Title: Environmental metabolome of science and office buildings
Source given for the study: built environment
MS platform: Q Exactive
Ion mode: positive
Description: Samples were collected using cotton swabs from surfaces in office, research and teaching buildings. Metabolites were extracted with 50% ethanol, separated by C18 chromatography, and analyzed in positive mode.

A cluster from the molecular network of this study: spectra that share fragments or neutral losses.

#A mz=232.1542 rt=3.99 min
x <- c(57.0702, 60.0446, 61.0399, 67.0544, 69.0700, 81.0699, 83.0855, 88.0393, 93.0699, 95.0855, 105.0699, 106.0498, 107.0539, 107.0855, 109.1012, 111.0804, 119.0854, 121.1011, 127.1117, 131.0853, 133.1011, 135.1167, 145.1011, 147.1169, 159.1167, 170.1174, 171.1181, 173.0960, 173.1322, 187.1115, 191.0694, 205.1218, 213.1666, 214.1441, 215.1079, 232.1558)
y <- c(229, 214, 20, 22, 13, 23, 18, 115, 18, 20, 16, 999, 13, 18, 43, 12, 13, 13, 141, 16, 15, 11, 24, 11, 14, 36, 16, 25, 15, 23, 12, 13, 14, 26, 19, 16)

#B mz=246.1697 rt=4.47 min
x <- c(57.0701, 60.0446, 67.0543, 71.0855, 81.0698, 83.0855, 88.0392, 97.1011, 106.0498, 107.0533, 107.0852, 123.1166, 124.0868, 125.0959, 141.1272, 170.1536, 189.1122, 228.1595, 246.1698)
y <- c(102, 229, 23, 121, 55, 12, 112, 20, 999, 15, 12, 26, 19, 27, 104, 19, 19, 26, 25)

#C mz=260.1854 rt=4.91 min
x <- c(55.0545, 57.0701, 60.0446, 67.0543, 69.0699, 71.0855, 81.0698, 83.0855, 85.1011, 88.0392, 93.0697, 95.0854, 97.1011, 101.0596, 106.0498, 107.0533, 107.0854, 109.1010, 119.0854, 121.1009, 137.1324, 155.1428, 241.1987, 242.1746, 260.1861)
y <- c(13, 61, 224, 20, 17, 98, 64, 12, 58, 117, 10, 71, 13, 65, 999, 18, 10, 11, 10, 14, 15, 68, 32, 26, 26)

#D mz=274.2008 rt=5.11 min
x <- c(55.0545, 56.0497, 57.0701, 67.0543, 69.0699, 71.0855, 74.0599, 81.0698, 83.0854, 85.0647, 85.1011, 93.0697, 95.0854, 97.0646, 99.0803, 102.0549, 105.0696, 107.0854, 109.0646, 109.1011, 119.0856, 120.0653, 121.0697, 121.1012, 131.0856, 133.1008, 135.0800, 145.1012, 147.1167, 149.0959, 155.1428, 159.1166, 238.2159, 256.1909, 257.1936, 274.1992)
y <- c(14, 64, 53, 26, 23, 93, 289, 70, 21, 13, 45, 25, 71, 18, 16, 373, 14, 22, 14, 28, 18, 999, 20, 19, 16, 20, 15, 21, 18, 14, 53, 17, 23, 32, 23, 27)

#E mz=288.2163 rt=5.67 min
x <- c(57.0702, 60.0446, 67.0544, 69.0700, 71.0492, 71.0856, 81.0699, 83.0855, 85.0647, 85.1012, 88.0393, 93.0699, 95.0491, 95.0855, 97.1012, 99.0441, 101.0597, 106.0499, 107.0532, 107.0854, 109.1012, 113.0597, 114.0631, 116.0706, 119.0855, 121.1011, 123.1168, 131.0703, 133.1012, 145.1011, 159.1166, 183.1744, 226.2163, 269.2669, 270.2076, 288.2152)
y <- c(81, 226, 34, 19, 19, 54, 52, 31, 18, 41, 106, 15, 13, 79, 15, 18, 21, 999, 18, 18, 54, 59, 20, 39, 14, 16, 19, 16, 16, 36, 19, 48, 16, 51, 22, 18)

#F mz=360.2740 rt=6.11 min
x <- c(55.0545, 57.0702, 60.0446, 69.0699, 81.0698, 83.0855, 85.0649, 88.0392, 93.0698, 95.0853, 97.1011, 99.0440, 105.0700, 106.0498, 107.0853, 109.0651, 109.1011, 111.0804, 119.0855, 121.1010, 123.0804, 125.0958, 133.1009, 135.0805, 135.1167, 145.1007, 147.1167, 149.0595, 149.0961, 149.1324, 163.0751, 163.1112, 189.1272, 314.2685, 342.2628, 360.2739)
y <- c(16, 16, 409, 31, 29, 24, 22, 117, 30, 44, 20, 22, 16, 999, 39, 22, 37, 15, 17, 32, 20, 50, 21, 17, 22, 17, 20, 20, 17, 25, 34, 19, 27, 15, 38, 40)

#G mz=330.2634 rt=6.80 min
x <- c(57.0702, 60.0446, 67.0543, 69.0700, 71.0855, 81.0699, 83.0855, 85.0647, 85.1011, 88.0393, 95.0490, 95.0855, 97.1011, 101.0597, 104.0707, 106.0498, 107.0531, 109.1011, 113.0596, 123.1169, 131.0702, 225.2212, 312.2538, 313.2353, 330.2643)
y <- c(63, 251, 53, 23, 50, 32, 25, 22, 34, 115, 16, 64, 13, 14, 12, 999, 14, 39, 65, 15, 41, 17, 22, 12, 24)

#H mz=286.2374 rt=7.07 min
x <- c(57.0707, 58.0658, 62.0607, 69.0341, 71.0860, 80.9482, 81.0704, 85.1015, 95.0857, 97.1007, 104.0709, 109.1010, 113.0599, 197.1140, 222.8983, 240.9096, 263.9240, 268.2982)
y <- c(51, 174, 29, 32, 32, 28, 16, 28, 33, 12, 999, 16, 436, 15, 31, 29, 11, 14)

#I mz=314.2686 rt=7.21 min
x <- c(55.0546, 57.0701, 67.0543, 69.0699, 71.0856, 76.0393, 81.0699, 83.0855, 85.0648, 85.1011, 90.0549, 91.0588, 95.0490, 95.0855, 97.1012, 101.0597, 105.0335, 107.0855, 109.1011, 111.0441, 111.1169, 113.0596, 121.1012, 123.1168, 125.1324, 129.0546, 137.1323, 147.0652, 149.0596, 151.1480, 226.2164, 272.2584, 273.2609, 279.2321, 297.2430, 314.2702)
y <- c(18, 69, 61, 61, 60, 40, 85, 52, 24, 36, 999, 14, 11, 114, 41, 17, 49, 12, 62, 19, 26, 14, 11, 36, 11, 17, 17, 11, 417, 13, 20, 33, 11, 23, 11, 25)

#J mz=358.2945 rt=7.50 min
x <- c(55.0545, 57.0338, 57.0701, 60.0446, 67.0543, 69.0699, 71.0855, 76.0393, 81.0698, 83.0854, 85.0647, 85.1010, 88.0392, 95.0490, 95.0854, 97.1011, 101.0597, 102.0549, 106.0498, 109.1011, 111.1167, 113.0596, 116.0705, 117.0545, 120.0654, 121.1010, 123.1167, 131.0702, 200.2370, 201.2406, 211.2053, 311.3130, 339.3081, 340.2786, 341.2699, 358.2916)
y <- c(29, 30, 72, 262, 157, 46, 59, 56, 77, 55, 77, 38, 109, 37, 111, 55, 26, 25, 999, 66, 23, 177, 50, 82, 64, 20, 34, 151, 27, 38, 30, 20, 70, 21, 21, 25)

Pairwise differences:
G = E +C3H6 (42.0471)
E = C +C2H4 (28.0309)
E = A +C4H8 (56.0621)
J = E +C5H10 (70.0782)
F = E +C4H8O (72.0577)
E = H +O -CH2 (1.9789)
G = B +C6H12 (84.0937)
G = I +O (15.9948)
D = C +CH2 (14.0154)

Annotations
E: Level 2: C15H29NO4 | [M+H]+ | CCCCCCCCCCCC(=O)NC(CO)C(=O)O Chain isomers are possible.
G: Ion C18H36NO4+, likely [M+H]+ of C18H35NO4; structure open. Likely class: Carboxylic acids and derivatives.
C: Peaks explained: 106.0498 C3H8NO3+, 88.0392 C3H6NO2+, 71.0855 C5H11+, 60.0446 C2H6NO+. Putatively Ser-C10:0 (C13H25NO4, [M+H]+): CCCCCCCCCC(=O)NC(CO)C(=O)O
A: The ion is C11H22NO4+. Likely class: Carboxylic acids and derivatives.
J: The ion is C20H40NO4+. Likely class: Carboxylic acids and derivatives.
F: Ion C19H38NO5+, likely [M+H]+ of C19H37NO5; structure open. Likely class: Carboxylic acids and derivatives.
H: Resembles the [M+H]+ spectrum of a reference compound (CCCCCCCCCCCC(=O)NC(CO)C(=O)O, m/z 288.2169); the precursor differs by +CH2 -O. So [M+H]+ of C16H31NO3. The formula is firmer than the structure.
B: The ion is C12H24NO4+. Likely class: Carboxylic acids and derivatives.
I: Assigned ions: 95.0855 C7H11+, 90.0549 C3H8NO2+, 81.0699 C6H9+, 57.0701 C4H9+. Level 3: C18H35NO3 | [M+H]+ | CCCCCCCCCCCCCCC(=O)NC(C)C(=O)O or isomer Chain isomers are possible.
D: The ion is C14H28NO4+. Likely class: Carboxylic acids and derivatives.
